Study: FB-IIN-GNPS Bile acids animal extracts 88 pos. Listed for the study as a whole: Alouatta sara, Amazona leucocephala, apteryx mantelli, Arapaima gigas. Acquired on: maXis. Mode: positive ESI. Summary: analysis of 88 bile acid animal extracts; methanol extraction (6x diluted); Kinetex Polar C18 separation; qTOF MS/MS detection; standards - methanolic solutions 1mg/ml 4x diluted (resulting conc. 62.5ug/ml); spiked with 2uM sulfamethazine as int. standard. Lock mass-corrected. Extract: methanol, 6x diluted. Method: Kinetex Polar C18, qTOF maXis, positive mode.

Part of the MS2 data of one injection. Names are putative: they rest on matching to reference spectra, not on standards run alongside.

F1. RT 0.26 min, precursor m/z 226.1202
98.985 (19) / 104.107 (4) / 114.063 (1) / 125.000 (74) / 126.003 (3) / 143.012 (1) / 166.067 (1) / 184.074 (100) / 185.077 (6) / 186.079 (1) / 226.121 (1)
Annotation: Composition C8H21NO4P+; not identified further.
Peaks:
125.000 C2H6O4P+
184.074 C5H15NO4P+ loss of C3H6
226.121 precursor

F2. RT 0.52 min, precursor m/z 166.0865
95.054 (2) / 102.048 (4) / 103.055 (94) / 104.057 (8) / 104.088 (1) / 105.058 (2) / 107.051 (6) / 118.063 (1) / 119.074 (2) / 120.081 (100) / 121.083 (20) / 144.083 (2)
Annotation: C9H11NO2, seen as [M+H]+; assigned to Phenylalanine, NC(Cc1ccccc1)C(=O)O. Likely class: Carboxylic acids and derivatives.
Peaks:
103.055 C8H7+ loss of CH5NO2
120.081 C8H10N+ phenylalanine immonium
Possible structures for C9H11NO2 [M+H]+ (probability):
Phenylalanine, NC(Cc1ccccc1)C(=O)O: 92%
something else: 8%

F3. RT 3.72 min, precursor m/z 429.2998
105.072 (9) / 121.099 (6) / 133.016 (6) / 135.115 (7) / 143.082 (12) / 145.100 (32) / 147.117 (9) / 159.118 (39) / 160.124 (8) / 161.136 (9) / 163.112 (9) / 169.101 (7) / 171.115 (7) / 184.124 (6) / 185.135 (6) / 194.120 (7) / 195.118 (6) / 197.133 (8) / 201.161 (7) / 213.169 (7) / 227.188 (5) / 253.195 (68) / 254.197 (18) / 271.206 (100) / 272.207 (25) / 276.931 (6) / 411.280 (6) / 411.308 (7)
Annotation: Composition C27H41O4+; not identified further.
Peaks:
147.117 C11H15+
163.112 C11H15O+
169.101 C13H13+
197.133 C15H17+
253.195 C19H25+
271.206 C19H27O+

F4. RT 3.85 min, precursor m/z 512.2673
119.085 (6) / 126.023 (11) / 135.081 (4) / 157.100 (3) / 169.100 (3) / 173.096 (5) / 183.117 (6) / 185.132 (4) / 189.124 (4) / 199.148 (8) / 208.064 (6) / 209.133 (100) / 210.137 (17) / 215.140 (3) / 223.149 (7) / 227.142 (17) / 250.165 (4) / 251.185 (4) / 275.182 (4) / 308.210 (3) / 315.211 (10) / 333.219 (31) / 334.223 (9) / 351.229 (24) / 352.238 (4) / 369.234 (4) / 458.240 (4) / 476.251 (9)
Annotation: Composition C26H42NO7S+; not identified further. Likely class: Steroids and steroid derivatives.
Peaks:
119.085 C9H11+
135.081 C9H11O+
173.096 C12H13O+
183.117 C14H15+
199.148 C15H19+
208.064 C7H14NO4S+
209.133 C16H17+
223.149 C17H19+
227.142 C16H19O+
275.182 C18H27S+
315.211 C24H27+

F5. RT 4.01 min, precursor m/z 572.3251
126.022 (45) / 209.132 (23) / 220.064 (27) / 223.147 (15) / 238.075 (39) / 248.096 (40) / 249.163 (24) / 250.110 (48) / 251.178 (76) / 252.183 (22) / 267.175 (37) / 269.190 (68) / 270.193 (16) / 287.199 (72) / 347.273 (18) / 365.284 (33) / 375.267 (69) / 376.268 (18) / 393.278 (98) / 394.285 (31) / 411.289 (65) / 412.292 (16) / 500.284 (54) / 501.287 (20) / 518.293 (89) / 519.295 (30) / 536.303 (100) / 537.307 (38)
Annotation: Composition C29H50NO8S+; not identified further. Likely class: Steroids and steroid derivatives.
Peaks:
126.022 C2H8NO3S+
209.132 C16H17+
220.064 C8H14NO4S+
238.075 C8H16NO5S+
248.096 C10H18NO4S+
250.110 C10H20NO4S+
267.175 C19H23O+
269.190 C19H25O+
347.273 C26H35+
365.284 C26H37O+
375.267 C27H35O+
393.278 C27H37O2+
411.289 C27H39O3+
500.284 C29H42NO4S+ loss of H8O4
518.293 C29H44NO5S+ loss of 3 H2O
536.303 C29H46NO6S+ loss of 2 H2O

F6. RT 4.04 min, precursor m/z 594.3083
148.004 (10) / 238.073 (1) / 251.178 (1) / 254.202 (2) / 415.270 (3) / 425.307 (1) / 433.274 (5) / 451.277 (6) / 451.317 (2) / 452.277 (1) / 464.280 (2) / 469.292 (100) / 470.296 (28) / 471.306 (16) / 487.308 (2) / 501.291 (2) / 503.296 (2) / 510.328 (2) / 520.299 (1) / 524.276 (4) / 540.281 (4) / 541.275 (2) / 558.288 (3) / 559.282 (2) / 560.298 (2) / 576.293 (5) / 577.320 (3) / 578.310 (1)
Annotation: Ion C29H49NNaO8S+, likely [M+Na]+ of C29H49NO8S; structure open. Likely class: Steroids and steroid derivatives.
Peaks:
148.004 C2H7NNaO3S+
433.274 C24H42NaO3S+
469.292 C27H42NaO5+

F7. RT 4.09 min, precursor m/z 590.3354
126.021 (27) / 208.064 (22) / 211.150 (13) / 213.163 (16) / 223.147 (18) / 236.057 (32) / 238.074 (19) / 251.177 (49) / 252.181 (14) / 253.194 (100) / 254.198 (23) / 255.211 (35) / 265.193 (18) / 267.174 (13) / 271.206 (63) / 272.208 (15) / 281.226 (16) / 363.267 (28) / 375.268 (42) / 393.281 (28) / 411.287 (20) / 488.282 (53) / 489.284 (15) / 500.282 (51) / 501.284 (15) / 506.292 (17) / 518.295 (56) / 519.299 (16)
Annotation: Ion C29H52NO9S+, likely [M+H]+ of C29H51NO9S; structure open. Likely class: Steroids and steroid derivatives.
Peaks:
126.021 C2H8NO3S+
208.064 C7H14NO4S+
238.074 C8H16NO5S+
253.194 C19H25+
255.211 C19H27+
267.174 C19H23O+
271.206 C19H27O+
281.226 C21H29+
375.268 C27H35O+
393.281 C24H41O2S+
488.282 C28H42NO4S+
500.282 C29H42NO4S+ loss of H10O5
506.292 C28H44NO5S+ loss of CH8O4
518.295 C29H44NO5S+ loss of H8O4

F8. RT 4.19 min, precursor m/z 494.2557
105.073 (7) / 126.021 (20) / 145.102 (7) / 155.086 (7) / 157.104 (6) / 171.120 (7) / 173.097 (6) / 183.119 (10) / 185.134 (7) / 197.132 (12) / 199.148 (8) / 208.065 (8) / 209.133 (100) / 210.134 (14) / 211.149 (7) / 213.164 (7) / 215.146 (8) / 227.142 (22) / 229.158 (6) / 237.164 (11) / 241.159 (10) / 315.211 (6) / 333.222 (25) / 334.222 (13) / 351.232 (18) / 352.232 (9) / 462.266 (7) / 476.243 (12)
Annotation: Composition C26H40NO6S+; not identified further. Likely class: Steroids and steroid derivatives.
Peaks:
105.073 C5H13S+
126.021 C2H8NO3S+
145.102 C11H13+
155.086 C12H11+
171.120 C10H19S+
173.097 C12H13O+
197.132 C15H17+
199.148 C15H19+
208.065 C7H14NO4S+
209.133 C16H17+
211.149 C16H19+
213.164 C16H21+
215.146 C12H23OS+
229.158 C16H21O+
237.164 C18H21+
241.159 C17H21O+
315.211 C24H27+
333.222 C24H29O+
334.222 C16H32NO6+
351.232 C24H31O2+
Possible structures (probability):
CC(CCC(=O)NCCS(=O)(=O)O)C1CCC2C3C(O)CC4=CC(=O)CCC4(C)C3CC(O)C12C as [M+H-H2O]+ (in silico): 12%
CC(CCC(=O)NCCS(=O)(=O)O)C1CCC2C3C=CC4=CC(=O)CCC4(C)C3CC(O)C12C as [M+H]+ (in silico): 9%
something else: 79%

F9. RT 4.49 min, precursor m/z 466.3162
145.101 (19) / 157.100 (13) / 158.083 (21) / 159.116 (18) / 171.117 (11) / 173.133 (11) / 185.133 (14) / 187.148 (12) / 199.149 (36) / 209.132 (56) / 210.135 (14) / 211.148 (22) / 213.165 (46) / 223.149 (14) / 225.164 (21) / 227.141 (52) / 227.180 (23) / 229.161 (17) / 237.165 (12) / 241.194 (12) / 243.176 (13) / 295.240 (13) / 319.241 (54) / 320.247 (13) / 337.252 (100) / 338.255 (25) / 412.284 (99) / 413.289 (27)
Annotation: glycocholic acid, C26H43NO6, [M+H]+, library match (level 2). SMILES CC(CCC(=O)NCC(=O)O)C1CCC2C3C(O)CC4CC(O)CCC4(C)C3CC(O)C12C Stereochemistry is not determined.
Peaks:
145.101 C11H13+
157.100 C12H13+
159.116 C12H15+
171.117 C13H15+
173.133 C13H17+
185.133 C14H17+
187.148 C14H19+
199.149 C15H19+
209.132 C16H17+
211.148 C16H19+
223.149 C17H19+
225.164 C17H21+
227.180 C17H23+
319.241 C24H31+
337.252 C24H33O+
412.284 C26H38NO3+ loss of 3 H2O

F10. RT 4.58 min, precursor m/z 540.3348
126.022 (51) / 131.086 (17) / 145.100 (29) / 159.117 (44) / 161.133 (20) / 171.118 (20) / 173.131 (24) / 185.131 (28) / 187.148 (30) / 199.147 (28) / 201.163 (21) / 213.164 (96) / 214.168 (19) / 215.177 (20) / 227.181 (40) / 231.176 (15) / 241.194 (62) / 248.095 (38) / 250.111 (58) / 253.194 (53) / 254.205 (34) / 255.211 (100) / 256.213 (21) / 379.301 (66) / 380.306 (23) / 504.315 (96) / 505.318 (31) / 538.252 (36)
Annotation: Composition C29H50NO6S+; not identified further. Likely class: Steroids and steroid derivatives.
Peaks:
126.022 C2H8NO3S+
131.086 C10H11+
159.117 C12H15+
161.133 C12H17+
171.118 C13H15+
187.148 C14H19+
201.163 C15H21+
213.164 C16H21+
248.095 C10H18NO4S+
250.111 C10H20NO4S+
255.211 C19H27+
379.301 C27H39O+
504.315 C29H46NO4S+ loss of 2 H2O

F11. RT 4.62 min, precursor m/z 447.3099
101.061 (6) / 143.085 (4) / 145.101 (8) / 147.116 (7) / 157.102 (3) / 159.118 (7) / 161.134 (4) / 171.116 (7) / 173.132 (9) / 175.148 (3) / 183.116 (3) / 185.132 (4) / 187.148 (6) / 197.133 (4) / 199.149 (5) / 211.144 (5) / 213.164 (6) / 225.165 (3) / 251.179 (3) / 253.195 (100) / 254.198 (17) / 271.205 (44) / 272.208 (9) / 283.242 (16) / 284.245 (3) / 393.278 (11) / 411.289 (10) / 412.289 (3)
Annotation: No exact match. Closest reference: Anhydroscymnol, CC(CCC1OCC1CO)C1CCC2C3C(O)CC4CC(O)CCC4(C)C3CC(O)C12C ([M+H-H2O]+ 433.3312), shifted by +13.9793 (+O -H2). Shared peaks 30, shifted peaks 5. That gives C27H43O5+. The link is tentative.
Peaks:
143.085 C11H11+
145.101 C11H13+
157.102 C12H13+
159.118 C12H15+
171.116 C13H15+
173.132 C13H17+
175.148 C13H19+
185.132 C14H17+
187.148 C14H19+
197.133 C15H17+
199.149 C15H19+
213.164 C16H21+
253.195 C19H25+
271.205 C19H27O+
283.242 C21H31+
393.278 C27H37O2+ loss of 3 H2O
411.289 C27H39O3+ loss of 2 H2O

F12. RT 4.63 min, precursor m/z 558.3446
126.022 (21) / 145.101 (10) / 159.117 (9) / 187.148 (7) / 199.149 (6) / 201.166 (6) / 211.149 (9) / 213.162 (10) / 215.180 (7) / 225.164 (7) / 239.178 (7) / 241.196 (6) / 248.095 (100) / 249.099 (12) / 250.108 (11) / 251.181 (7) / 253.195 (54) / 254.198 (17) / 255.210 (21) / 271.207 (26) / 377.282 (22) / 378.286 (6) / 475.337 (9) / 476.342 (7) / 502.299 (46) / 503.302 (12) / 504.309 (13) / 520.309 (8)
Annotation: Ion C29H52NO7S+, likely [M+H]+ of C29H51NO7S; structure open.
Peaks:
126.022 C2H8NO3S+
145.101 C11H13+
159.117 C12H15+
187.148 C14H19+
199.149 C15H19+
211.149 C16H19+
215.180 C16H23+
225.164 C17H21+
248.095 C10H18NO4S+
250.108 C13H16NO4+
253.195 C19H25+
255.210 C19H27+
Possible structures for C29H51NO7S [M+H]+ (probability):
CC(CCCC(C)C1CCC2C3C(O)CC4CC(O)CCC4(C)C3CC(O)C12C)C(=O)NCCS(=O)(=O)O: 6%
CC(CCCC(C)C1CCC2C3C(O)CC4CC(O)CC(O)C4(C)C3CCC12C)C(=O)NCCS(=O)(=O)O: 4%
something else: 90%
